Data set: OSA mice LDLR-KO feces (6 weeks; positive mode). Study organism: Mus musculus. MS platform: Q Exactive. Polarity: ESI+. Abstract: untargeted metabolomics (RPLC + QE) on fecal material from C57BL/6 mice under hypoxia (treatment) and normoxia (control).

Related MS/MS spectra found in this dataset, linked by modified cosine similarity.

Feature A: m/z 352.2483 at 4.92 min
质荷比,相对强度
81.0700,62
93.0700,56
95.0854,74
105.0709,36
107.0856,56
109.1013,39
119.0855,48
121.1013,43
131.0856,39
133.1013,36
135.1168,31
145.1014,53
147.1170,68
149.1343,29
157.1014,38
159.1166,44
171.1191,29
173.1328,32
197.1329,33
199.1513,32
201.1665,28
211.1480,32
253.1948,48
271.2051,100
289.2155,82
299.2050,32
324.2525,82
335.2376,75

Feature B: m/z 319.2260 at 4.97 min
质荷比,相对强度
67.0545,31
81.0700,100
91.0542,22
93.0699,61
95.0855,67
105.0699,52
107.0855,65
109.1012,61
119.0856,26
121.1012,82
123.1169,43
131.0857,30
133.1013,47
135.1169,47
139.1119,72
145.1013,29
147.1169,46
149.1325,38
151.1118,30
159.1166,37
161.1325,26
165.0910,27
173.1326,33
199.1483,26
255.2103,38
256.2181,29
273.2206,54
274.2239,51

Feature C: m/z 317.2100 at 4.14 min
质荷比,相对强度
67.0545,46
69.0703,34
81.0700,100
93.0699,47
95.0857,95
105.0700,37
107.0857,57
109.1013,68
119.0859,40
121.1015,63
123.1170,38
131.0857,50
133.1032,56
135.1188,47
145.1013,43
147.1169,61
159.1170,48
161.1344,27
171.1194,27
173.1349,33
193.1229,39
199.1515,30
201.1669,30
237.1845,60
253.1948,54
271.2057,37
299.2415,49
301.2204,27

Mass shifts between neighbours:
A vs C: delta m/z 35.0383, +H5NO
B vs C: delta m/z 2.0160, +H2

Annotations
C: C20H28O3, [M+H]+: 7-ethenyl-1,4a,7-trimethyl-6-oxo-2,3,4,8,8a,9,10,10a-octahydrophenanthrene-1-carboxylic acid or an isomer (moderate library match). C=CC1(C)CC2CCC3C(C)(C(=O)O)CCCC3(C)C2=CC1=O
A: Fragments: 324.2525 C19H34NO3+, 289.2155 C19H29O2+, 271.2051 C19H27O+, 95.0854 C7H11+. Ion formula probably C20H34NO4+. Confidence 0.74.
B: Fragments: 139.1119 C9H15O+, 121.1012 C9H13+, 95.0855 C7H11+, 81.0700 C6H9+. The ion is C20H31O3+. Likely class: Prenol lipids. Confidence 1.00.
